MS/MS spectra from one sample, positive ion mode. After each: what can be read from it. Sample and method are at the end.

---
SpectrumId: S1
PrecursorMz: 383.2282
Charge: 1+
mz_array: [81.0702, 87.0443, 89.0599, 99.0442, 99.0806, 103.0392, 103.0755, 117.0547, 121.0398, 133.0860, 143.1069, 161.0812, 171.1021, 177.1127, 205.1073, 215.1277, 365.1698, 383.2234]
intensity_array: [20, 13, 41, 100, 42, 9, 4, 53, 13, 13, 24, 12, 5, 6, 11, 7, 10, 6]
assignment: ["C6H9+", "C4H7O2+", "C4H9O2+", "C5H7O2+", "C6H11O+", "C4H7O3+", "C5H11O2+", "C5H9O3+", null, null, "C8H15O2+", "C7H13O4+", "C9H15O3+", "C8H17O4+", "C9H17O5+", null, null, "C17H35O9+ precursor"]
Assignment: C17H35O9+; most likely C17H34O9 as [M+H]+. No structure assigned. RT 288 s.

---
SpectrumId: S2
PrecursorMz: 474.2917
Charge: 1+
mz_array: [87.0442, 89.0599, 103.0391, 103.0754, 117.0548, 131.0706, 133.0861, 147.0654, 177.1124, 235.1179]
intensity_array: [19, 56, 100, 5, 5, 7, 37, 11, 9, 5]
assignment: ["C4H7O2+", "C4H9O2+", "C4H7O3+", "C5H11O2+", "C5H9O3+", "C6H11O3+", null, "C6H11O4+", "C8H17O4+", "C10H19O6+"]
Assignment: C20H44NO11+; most likely C20H40O11 as [M+NH4]+. No structure assigned. RT 289 s.
Chance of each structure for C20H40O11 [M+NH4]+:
  CCOC(=O)COCCOCCOCCOCCOCCOCCOCCOCCO (in silico) 0.19
  other 0.81

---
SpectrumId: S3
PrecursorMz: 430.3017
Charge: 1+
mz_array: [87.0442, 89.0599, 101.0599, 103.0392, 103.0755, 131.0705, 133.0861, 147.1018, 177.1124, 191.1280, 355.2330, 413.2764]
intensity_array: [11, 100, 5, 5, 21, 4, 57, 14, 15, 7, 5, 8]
assignment: ["C4H7O2+", "C4H9O2+", "C5H9O2+", "C4H7O3+", "C5H11O2+", "C6H11O3+", null, "C7H15O3+", "C8H17O4+", "C9H19O4+", "C16H35O8+ loss of C3H9NO", null]
Assignment: C19H44NO9+; most likely C19H40O9 as [M+NH4]+. No structure assigned. RT 290 s.

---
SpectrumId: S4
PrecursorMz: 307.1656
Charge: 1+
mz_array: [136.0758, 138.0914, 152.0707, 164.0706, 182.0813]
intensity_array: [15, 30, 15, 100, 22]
assignment: ["C8H10NO+", "C8H12NO+", "C8H10NO2+", "C9H10NO2+", "C9H12NO3+"]
Assignment: Ion formula C16H23N2O4+; adduct and structure open. RT 293 s.

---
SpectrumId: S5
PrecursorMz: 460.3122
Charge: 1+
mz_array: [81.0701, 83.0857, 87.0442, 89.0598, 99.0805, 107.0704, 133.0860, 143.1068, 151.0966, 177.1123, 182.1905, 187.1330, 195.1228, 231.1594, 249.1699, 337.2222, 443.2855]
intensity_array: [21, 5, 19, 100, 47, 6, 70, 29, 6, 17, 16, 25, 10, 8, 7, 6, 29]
assignment: ["C6H9+", "C6H11+", "C4H7O2+", "C4H9O2+", "C6H11O+", "C4H11O3+", null, "C8H15O2+", "C6H15O4+", "C8H17O4+", "C12H24N+", "C10H19O3+", "C8H19O5+", "C12H23O4+", "C12H25O5+", null, "C20H43O10+ loss of NH3"]
Assignment: C20H46NO10+; most likely C20H42O10 as [M+NH4]+. No structure assigned. Likely class: Organooxygen compounds. RT 295 s.

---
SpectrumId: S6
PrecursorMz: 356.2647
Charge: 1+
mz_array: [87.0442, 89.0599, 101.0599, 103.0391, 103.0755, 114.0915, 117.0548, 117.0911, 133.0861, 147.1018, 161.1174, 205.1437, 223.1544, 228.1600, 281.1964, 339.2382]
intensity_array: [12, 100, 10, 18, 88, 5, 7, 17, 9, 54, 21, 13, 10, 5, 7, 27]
assignment: ["C4H7O2+", "C4H9O2+", "C5H9O2+", "C4H7O3+", "C5H11O2+", null, "C5H9O3+", "C6H13O2+", null, "C7H15O3+", "C8H17O3+", null, "C10H23O5+", null, "C13H29O6+ loss of C3H9NO", "C16H35O7+ loss of NH3"]
Assignment: C16H38NO7+; most likely C16H34O7 as [M+NH4]+. No structure assigned. Likely class: Organooxygen compounds. RT 298 s.
Chance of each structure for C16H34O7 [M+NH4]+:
  OCCCOCCCOCCCOCCCOCCOCCO (in silico) 0.07
  CC(O)COC(C)COC(C)COC(C)COCCOCCO 0.04
  other 0.89

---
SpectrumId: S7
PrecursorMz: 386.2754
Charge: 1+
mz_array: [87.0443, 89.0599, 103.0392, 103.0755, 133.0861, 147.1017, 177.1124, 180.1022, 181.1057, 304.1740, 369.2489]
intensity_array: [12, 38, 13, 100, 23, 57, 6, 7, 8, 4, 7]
assignment: ["C4H7O2+", "C4H9O2+", "C4H7O3+", "C5H11O2+", null, "C7H15O3+", "C8H17O4+", "C10H14NO2+", null, null, "C17H37O8+ loss of NH3"]
Assignment: C17H40NO8+; most likely C17H36O8 as [M+NH4]+. No structure assigned. Likely class: Organooxygen compounds. RT 302 s.
Chance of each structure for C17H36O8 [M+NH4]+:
  1,3-bis[2-[2-(2-methoxyethoxy)ethoxy]ethoxy]propane, COCCOCCOCCOCCCOCCOCCOCCOC 0.07
  CCOCCOCCOCCOCCOCCOCCOCCOC 0.07
  other 0.86

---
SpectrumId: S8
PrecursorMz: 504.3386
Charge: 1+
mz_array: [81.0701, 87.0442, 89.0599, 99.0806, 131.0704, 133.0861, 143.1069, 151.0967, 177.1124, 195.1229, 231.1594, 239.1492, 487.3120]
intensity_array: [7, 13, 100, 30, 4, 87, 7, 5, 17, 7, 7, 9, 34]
assignment: ["C6H9+", "C4H7O2+", "C4H9O2+", "C6H11O+", "C6H11O3+", null, "C8H15O2+", "C6H15O4+", "C8H17O4+", "C8H19O5+", "C12H23O4+", "C10H23O6+", "C22H47O11+ loss of NH3"]
Assignment: C22H50NO11+; most likely C22H46O11 as [M+NH4]+. No structure assigned. Likely class: Organooxygen compounds. RT 304 s.

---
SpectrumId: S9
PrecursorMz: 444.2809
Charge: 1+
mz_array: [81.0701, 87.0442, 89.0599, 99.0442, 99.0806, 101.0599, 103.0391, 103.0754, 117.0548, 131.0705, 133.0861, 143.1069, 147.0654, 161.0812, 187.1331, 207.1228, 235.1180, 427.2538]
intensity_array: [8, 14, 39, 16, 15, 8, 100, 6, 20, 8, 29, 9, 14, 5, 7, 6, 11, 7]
assignment: ["C6H9+", "C4H7O2+", "C4H9O2+", "C5H7O2+", "C6H11O+", "C5H9O2+", "C4H7O3+", "C5H11O2+", "C5H9O3+", "C6H11O3+", null, "C8H15O2+", "C6H11O4+", "C7H13O4+", "C10H19O3+", "C9H19O5+", "C10H19O6+", "C19H39O10+ loss of NH3"]
Assignment: C19H42NO10+; most likely C19H38O10 as [M+NH4]+. No structure assigned. RT 307 s.

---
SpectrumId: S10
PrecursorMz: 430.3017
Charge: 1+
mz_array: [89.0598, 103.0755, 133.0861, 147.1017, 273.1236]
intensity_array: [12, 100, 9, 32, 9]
assignment: ["C4H9O2+", "C5H11O2+", null, "C7H15O3+", null]
Assignment: C19H44NO9+; most likely C19H40O9 as [M+NH4]+. No structure assigned. Likely class: Organooxygen compounds. RT 307 s.
Chance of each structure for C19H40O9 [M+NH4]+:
  CCOCCOCCOCCOCCOCCOCCOCCOCCOC (in silico) 0.12
  other 0.88

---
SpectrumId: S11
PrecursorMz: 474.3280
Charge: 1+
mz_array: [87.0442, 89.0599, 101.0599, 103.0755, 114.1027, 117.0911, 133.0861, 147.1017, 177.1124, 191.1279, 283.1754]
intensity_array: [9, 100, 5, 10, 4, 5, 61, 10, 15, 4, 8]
assignment: ["C4H7O2+", "C4H9O2+", null, null, null, null, null, null, "C8H17O4+", null, null]
Assignment: Level 3: related to the [M+NH4]+ ion of undecaethylene glycol, OCCOCCOCCOCCOCCOCCOCCOCCOCCOCCOCCO, with -CH2O2 (-46.0055 Da). Formula C21H44O10, [M+NH4]+. The link is tentative. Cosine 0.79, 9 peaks. RT 308 s.

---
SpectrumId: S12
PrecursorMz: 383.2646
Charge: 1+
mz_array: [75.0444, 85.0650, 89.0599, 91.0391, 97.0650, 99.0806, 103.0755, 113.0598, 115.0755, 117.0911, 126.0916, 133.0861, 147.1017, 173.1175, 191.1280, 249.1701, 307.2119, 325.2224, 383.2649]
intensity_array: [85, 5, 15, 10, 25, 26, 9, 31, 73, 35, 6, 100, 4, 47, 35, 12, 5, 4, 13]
assignment: ["C3H7O2+", "C5H9O+", "C4H9O2+", "C3H7O3+", "C6H9O+", "C6H11O+", "C5H11O2+", "C6H9O2+", "C6H11O2+", "C6H13O2+", null, null, "C7H15O3+", "C9H17O3+", "C9H19O4+", "C12H25O5+", "C15H31O6+ loss of C3H8O2", "C15H33O7+ loss of C3H6O", "C18H39O8+ precursor"]
Assignment: C18H39O8+; most likely C18H38O8 as [M+H]+. No structure assigned. Likely class: Organooxygen compounds. RT 309 s.

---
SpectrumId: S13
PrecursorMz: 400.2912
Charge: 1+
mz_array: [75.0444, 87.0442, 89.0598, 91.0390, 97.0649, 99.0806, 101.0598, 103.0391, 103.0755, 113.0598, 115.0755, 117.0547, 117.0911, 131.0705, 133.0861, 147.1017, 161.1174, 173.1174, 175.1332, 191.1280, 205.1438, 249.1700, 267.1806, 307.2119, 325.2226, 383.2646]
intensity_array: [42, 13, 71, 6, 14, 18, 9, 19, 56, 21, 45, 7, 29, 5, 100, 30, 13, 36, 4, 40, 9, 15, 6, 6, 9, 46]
assignment: ["C3H7O2+", "C4H7O2+", "C4H9O2+", "C3H7O3+", "C6H9O+", "C6H11O+", "C5H9O2+", "C4H7O3+", "C5H11O2+", "C6H9O2+", "C6H11O2+", "C5H9O3+", "C6H13O2+", "C6H11O3+", null, "C7H15O3+", "C8H17O3+", "C9H17O3+", "C9H19O3+", "C9H19O4+", "C10H21O4+", null, "C12H27O6+", "C15H31O6+ loss of C3H11NO2", "C15H33O7+ loss of C3H9NO", "C18H39O8+ loss of NH3"]
Assignment: C18H42NO8+; most likely C18H38O8 as [M+NH4]+. No structure assigned. RT 309 s.

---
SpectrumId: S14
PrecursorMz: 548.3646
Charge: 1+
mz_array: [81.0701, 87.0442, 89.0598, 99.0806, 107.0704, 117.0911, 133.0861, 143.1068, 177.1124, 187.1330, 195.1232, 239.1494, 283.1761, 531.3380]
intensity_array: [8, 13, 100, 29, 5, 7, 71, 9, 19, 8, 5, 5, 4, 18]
assignment: [null, "C4H7O2+", "C4H9O2+", null, null, "C6H13O2+", null, null, "C8H17O4+", null, null, null, null, "C24H51O12+ loss of NH3"]
Assignment: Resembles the [M+NH4]+ spectrum of undecaethylene glycol (OCCOCCOCCOCCOCCOCCOCCOCCOCCOCCOCCO, m/z 520.3328); the precursor differs by +C2H4. Formula C24H50O12, [M+NH4]+. The link is tentative. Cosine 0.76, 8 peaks. RT 314 s.

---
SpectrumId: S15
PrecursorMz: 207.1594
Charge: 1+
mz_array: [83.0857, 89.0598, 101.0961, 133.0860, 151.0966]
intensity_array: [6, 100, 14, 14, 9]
assignment: ["C6H11+", "C4H9O2+", "C6H13O+", null, "C6H15O4+ loss of C4H8"]
Assignment: Ion formula C10H23O4+; adduct and structure open. Likely class: Organooxygen compounds. RT 314 s.

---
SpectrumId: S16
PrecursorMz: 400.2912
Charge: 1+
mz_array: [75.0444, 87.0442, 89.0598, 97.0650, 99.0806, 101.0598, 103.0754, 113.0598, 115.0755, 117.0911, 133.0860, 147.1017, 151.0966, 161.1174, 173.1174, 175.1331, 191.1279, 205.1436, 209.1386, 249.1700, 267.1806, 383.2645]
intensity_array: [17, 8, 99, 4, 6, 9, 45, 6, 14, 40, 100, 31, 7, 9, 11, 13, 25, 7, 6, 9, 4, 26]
assignment: ["C3H7O2+", "C4H7O2+", "C4H9O2+", "C6H9O+", "C6H11O+", "C5H9O2+", "C5H11O2+", "C6H9O2+", "C6H11O2+", "C6H13O2+", null, "C7H15O3+", "C6H15O4+", "C8H17O3+", "C9H17O3+", "C9H19O3+", "C9H19O4+", "C10H21O4+", "C9H21O5+", null, "C12H27O6+", "C18H39O8+ loss of NH3"]
Assignment: C18H42NO8+; most likely C18H38O8 as [M+NH4]+. No structure assigned. RT 315 s.

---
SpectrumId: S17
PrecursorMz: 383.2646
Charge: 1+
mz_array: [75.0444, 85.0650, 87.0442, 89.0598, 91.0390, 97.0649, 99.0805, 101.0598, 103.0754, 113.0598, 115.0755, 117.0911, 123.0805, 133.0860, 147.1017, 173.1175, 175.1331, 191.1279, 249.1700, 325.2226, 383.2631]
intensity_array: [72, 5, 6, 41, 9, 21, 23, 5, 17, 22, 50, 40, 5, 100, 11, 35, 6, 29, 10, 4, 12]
assignment: ["C3H7O2+", "C5H9O+", "C4H7O2+", "C4H9O2+", "C3H7O3+", "C6H9O+", "C6H11O+", "C5H9O2+", "C5H11O2+", "C6H9O2+", "C6H11O2+", "C6H13O2+", "C8H11O+", null, "C7H15O3+", "C9H17O3+", "C9H19O3+", "C9H19O4+", "C12H25O5+", "C15H33O7+ loss of C3H6O", "C18H39O8+ precursor"]
Assignment: C18H39O8+; most likely C18H38O8 as [M+H]+. No structure assigned. Likely class: Organooxygen compounds. RT 315 s.

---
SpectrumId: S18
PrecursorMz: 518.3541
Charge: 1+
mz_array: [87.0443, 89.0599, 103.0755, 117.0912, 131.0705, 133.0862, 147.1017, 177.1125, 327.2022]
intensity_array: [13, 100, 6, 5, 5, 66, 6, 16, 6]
assignment: ["C4H7O2+", "C4H9O2+", "C5H11O2+", "C6H13O2+", "C6H11O3+", null, "C7H15O3+", "C8H17O4+", "C14H31O8+"]
Assignment: C23H52NO11+; most likely C23H48O11 as [M+NH4]+. No structure assigned. Likely class: Organooxygen compounds. RT 318 s.

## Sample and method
Source given for the study: environmental samples
Mass spectrometer: Q Exactive
Sample: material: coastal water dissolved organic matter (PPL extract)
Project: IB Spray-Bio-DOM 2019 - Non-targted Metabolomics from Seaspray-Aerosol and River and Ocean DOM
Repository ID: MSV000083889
